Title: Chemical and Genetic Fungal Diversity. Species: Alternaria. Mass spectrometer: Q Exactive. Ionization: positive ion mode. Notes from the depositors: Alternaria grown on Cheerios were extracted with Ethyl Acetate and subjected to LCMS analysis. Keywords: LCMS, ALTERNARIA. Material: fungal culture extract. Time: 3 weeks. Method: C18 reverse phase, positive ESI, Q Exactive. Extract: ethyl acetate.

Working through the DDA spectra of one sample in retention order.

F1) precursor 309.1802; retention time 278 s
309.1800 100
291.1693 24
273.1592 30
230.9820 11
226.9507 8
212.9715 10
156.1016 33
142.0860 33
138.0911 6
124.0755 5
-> Tentative composition C16H25N2O4+.
Peak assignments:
  309.1800 precursor
  291.1693 C16H23N2O3+ (H2O lost)
  273.1592 C16H21N2O2+ (2 H2O lost)
  156.1016 C8H14NO2+
  142.0860 C7H12NO2+
  138.0911 C8H12NO+
  124.0755 C7H10NO+

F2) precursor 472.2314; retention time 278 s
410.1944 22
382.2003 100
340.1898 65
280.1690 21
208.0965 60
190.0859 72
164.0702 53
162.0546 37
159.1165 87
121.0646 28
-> Composition C26H34NO7+; not identified further.
Peak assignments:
  410.1944 C24H28NO5+ (C2H6O2 lost)
  382.2003 C23H28NO4+ (C3H6O3 lost)
  340.1898 C21H26NO3+
  280.1690 C19H22NO+
  208.0965 C11H14NO3+
  190.0859 C11H12NO2+
  164.0702 C9H10NO2+
  162.0546 C9H8NO2+
  159.1165 C12H15+
  121.0646 C8H9O+

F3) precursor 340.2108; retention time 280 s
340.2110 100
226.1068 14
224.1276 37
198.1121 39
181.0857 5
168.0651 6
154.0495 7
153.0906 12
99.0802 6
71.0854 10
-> Likely formula C18H29NO5 ([M+H]+, ion C18H30NO5+).
Peak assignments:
  340.2110 precursor
  226.1068 C11H16NO4+
  224.1276 C12H18NO3+
  198.1121 C10H16NO3+
  181.0857 C10H13O3+
  168.0651 C8H10NO3+
  154.0495 C7H8NO3+
  153.0906 C9H13O2+
  99.0802 C6H11O+
  71.0854 C5H11+

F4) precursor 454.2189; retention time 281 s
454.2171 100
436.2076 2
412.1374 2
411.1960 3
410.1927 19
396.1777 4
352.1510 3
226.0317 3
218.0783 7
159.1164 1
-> Likely formula C24H33NO6 ([M+Na]+, ion C24H33NNaO6+).
Peak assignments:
  454.2171 precursor
  436.2076 C24H31NNaO5+ (H2O lost)
  410.1927 C22H29NNaO5+ (C2H4O lost)
  396.1777 C21H27NNaO5+ (C3H6O lost)
  352.1510 C19H23NNaO4+
  226.0317 C7H9NNaO6+
  218.0783 C10H13NNaO3+
  159.1164 C12H15+

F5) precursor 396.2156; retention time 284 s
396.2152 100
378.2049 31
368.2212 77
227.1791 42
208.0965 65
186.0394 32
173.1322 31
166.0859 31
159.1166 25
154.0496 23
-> Tentative composition C24H30NO4+.
Peak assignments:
  396.2152 precursor
  378.2049 C24H28NO3+ (H2O lost)
  368.2212 C23H30NO3+ (CO lost)
  227.1791 C17H23+
  208.0965 C11H14NO3+
  173.1322 C13H17+
  166.0859 C9H12NO2+
  159.1166 C12H15+
  154.0496 C7H8NO3+

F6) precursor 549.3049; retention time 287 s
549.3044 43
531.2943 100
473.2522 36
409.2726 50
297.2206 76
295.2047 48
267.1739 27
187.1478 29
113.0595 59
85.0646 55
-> Composition C30H45O9+; not identified further. Likely class: Steroids and steroid derivatives.
Peak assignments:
  549.3044 precursor
  531.2943 C30H43O8+ (H2O lost)
  473.2522 C27H37O7+ (C3H8O2 lost)
  409.2726 C27H37O3+
  297.2206 C21H29O+
  295.2047 C21H27O+
  267.1739 C19H23O+
  187.1478 C14H19+
  113.0595 C6H9O2+
  85.0646 C5H9O+

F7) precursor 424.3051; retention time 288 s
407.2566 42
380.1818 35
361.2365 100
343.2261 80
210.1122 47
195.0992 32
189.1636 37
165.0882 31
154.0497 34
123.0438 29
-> Composition C24H42NO5+; not identified further.
Peak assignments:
  361.2365 C22H33O4+ (C2H9NO lost)
  343.2261 C22H31O3+ (C2H11NO2 lost)
  210.1122 C11H16NO3+
  189.1636 C14H21+
  154.0497 C7H8NO3+
  123.0438 C7H7O2+

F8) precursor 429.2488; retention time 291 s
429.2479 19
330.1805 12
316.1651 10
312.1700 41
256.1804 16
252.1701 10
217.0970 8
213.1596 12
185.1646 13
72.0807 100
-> Composition C23H33N4O4+; not identified further. Likely class: Carboxylic acids and derivatives.
Peak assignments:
  429.2479 precursor
  330.1805 C18H24N3O3+ (C5H9NO lost)
  316.1651 C17H22N3O3+
  312.1700 C18H22N3O2+
  256.1804 C16H22N3+
  252.1701 C13H22N3O2+
  217.0970 C12H13N2O2+
  213.1596 C11H21N2O2+
  185.1646 C10H21N2O+
  72.0807 C4H10N+

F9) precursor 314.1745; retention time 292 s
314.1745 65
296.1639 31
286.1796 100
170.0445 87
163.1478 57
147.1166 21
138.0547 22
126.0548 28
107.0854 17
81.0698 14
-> Composition C19H24NO3+; not identified further.
Peak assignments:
  314.1745 precursor
  296.1639 C19H22NO2+ (H2O lost)
  286.1796 C18H24NO2+ (CO lost)
  163.1478 C12H19+
  147.1166 C11H15+
  138.0547 C7H8NO2+
  126.0548 C6H8NO2+
  107.0854 C8H11+
  81.0698 C6H9+

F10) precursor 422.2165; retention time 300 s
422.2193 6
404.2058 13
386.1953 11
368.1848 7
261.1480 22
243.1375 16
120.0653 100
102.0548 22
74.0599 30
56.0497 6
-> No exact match. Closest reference: 3-hydroxynonanoyl threonine, CCCCCCC(O)CC(=O)NC(C(=O)O)C(C)O ([M+H]+ 276.1805), shifted by +146.0368 (+C9H6O2). Ion C22H32NO7+, neutral C22H31NO7. The formula is firmer than the structure.
Peak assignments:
  422.2193 precursor
  404.2058 C22H30NO6+ (H2O lost)
  386.1953 C22H28NO5+ (2 H2O lost)
  243.1375 C16H19O2+
  120.0653 C4H10NO3+
  102.0548 C4H8NO2+
  74.0599 C3H8NO+
  56.0497 C3H6N+

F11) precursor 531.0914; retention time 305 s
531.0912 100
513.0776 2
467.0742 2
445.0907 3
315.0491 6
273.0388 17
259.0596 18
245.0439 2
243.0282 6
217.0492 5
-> Likely formula C28H18O11 ([M+H]+, ion C28H19O11+).
Chance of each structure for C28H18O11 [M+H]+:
  0.16 dialtenuisol, COc1cc(O)c2c(=O)oc3c(-c4c(O)cc5c(c4O)c(=O)oc4cc(O)cc(C)c45)c(O)c(O)cc3c2c1
  0.84 something else
Peak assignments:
  531.0912 precursor
  467.0742 C27H15O8+ (CH2O2 + H2O lost)
  445.0907 C25H17O8+ (C3H2O3 lost)
  315.0491 C16H11O7+
  273.0388 C14H9O6+
  259.0596 C14H11O5+
  245.0439 C13H9O5+
  243.0282 C13H7O5+
  217.0492 C12H9O4+

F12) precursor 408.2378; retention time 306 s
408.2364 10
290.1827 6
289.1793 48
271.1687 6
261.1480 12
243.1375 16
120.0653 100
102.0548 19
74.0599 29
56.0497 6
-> Likely formula C22H33NO6 ([M+H]+, ion C22H34NO6+).
Peak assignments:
  408.2364 precursor
  289.1793 C18H25O3+
  271.1687 C18H23O2+
  261.1480 C16H21O3+
  243.1375 C16H19O2+
  120.0653 C4H10NO3+
  102.0548 C4H8NO2+
  74.0599 C3H8NO+
  56.0497 C3H6N+
